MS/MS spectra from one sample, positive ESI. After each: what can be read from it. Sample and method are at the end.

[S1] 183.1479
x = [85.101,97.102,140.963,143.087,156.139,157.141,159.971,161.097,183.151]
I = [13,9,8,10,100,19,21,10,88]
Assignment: C10H19N2O+; most likely C10H18N2O as [M+H]+. No structure assigned. Retention time: 3.4 min.
Fragment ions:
  85.101 C6H13+ loss of C4H6N2O
  97.102 C7H13+ loss of C3H6N2O
  156.139 C9H18NO+ loss of HCN
  183.151 precursor

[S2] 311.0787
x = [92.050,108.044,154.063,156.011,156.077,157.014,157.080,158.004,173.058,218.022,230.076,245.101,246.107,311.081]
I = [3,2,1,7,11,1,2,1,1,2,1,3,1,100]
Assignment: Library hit: Sulfadimethoxine; C12H14N4O4S; [M+H]+; COc1cc(NS(=O)(=O)c2ccc(N)cc2)nc(OC)n1. The spectrum does not separate it from Sulfadoxine (COc1ncnc(NS(=O)(=O)c2ccc(N)cc2)c1OC). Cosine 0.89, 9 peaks. Retention time: 3.4 min.
Fragment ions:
  92.050 C6H6N+
  108.044 C6H6NO+
  156.011 C6H6NO2S+
  156.077 C6H10N3O2+
  245.101 C12H13N4O2+ loss of H2O2S
  311.081 precursor

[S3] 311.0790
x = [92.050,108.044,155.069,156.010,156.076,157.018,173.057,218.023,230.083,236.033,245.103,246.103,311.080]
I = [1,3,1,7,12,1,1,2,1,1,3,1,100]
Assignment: Level 2: Sulfadimethoxine | C12H14N4O4S | [M+H]+ | COc1cc(NS(=O)(=O)c2ccc(N)cc2)nc(OC)n1. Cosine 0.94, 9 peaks. Retention time: 3.5 min.
Fragment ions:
  92.050 C6H6N+ (*c1ccc(N)cc1)
  108.044 C6H6NO+
  156.010 C6H6NO2S+ (*S(=O)(=O)c1ccc(N)cc1)
  156.076 C6H10N3O2+ (*Nc1cc(OC)nc(OC)n1)
  173.057 C6H9N2O4+
  218.023 C6H8N3O4S+ (*S(=O)(=O)Nc1cc(OC)nc(OC)n1)
  245.103 C12H13N4O2+ loss of H2O2S
  311.080 precursor

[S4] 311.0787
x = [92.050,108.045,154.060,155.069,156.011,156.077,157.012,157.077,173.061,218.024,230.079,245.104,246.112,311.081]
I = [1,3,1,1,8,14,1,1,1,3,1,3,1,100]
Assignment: Level 2: Sulfadimethoxine | C12H14N4O4S | [M+H]+ | c1(N)ccc(S(=O)(=O)Nc2cc(OC)nc(OC)n2)cc1 Ambiguous: Sulfadoxine (COc1ncnc(NS(=O)(=O)c2ccc(N)cc2)c1OC) fits too. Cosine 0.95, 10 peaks. Retention time: 3.5 min.
Fragment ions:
  92.050 C6H6N+
  108.045 C6H6NO+
  154.060 C6H8N3O2+
  156.011 C6H6NO2S+
  156.077 C6H10N3O2+
  218.024 C6H8N3O4S+ loss of C6H7N
  245.104 C12H13N4O2+ loss of H2O2S
  311.081 precursor

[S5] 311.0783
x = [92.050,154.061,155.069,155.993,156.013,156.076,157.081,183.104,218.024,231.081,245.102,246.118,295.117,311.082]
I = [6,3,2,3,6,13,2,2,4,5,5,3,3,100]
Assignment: [M+H]+ of C12H14N4O4S. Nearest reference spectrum Sulfadimethoxine, O(C)c1cc(NS(=O)(=O)c2ccc(N)cc2)nc(OC)n1; the fit is partial, so an isomer is as likely. Could also be Sulfadoxine (COc1ncnc(NS(=O)(=O)c2ccc(N)cc2)c1OC). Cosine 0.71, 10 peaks. Retention time: 3.5 min.
Fragment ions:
  92.050 C6H6N+
  154.061 C6H8N3O2+
  155.069 C8H11O3+
  156.013 C6H6NO2S+
  156.076 C6H10N3O2+
  218.024 C6H8N3O4S+ loss of C6H7N
  245.102 C12H13N4O2+ loss of H2O2S
  311.082 precursor

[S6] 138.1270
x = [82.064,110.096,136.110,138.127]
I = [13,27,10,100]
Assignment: C9H16N+; most likely C9H15N as [M+H]+. No structure assigned. Retention time: 4.7 min.
Candidates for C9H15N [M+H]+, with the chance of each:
  0.13 4-ethenyl-1-azabicyclo[2.2.2]octane, C=CC12CCN(CC1)CC2
  0.04 5-butan-2-yl-2,3-dihydropyridine, CCC(C)C1=CCCN=C1
  0.03 2-but-3-enylidene-1-methylpyrrolidine, C=CCC=C1CCCN1C
  0.80 none of these
Fragment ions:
  82.064 C5H8N+ loss of C4H8
  110.096 C7H12N+ loss of C2H4
  138.127 precursor

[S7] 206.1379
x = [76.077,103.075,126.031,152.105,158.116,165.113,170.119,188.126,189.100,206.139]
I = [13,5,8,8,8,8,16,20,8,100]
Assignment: Composition C9H20NO4+; not identified further. Class: Fatty Acyls. Retention time: 5.7 min.
Fragment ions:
  76.077 C3H10NO+
  103.075 C5H11O2+
  152.105 C9H14NO+ loss of 3 H2O
  158.116 C8H16NO2+ loss of CH4O2
  165.113 C7H17O4+ loss of C2H3N
  188.126 C9H18NO3+ loss of H2O
  206.139 precursor

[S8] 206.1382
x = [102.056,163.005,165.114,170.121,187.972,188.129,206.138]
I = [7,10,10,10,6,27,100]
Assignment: Composition C9H20NO4+; not identified further. Class: Fatty Acyls. Retention time: 6.0 min.
Fragment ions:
  102.056 C4H8NO2+
  165.114 C7H17O4+ loss of C2H3N
  188.129 C9H18NO3+ loss of H2O
  206.138 precursor

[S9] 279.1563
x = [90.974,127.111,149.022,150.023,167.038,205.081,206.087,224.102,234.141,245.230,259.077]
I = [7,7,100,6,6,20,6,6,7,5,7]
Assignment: Ion formula probably C16H23O4+. Retention time: 6.3 min.
Fragment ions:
  127.111 C8H15O+
  149.022 C8H5O3+

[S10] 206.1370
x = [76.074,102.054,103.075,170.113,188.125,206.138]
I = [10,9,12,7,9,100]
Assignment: Formula C9H19NO4, ion [M+H]+. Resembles Dexpanthenol (CC(C)(CO)C(O)C(=O)NCCCO) but not peak for peak; possibly an isomer. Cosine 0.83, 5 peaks. Retention time: 6.9 min.
Fragment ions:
  76.074 C3H10NO+
  102.054 C4H8NO2+
  103.075 C5H11O2+
  206.138 precursor

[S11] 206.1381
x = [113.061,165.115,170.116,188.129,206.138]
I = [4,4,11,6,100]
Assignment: Composition C9H20NO4+; not identified further. Retention time: 7.3 min.
Fragment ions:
  113.061 C6H9O2+ loss of C3H11NO2
  170.116 C9H16NO2+ loss of 2 H2O
  188.129 C9H18NO3+ loss of H2O
  206.138 precursor

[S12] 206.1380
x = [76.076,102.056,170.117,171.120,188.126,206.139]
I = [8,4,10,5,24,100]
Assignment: C9H19NO4, seen as [M+H]+; assigned to Dexpanthenol, CC(C)(CO)C(O)C(=O)NCCCO. Retention time: 8.5 min.
Candidates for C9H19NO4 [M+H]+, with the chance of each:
  0.92 Dexpanthenol, CC(C)(CO)C(O)C(=O)NCCCO
  0.08 none of these
Fragment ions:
  76.076 C3H10NO+
  102.056 C4H8NO2+ (*C(=O)NCCCO)
  170.117 C9H16NO2+ loss of 2 H2O
  188.126 C9H18NO3+ loss of H2O
  206.139 precursor

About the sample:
MS platform: maXis
Study design: Skin swab extracts from human subjects, including lesions, were analysed by LC-MS/MS for untargeted metabolomics. Swabs were arranged on two plates, with blanks, pooled QCs, saline and lotion controls.
This injection: run type: blank
Study: skin swabs
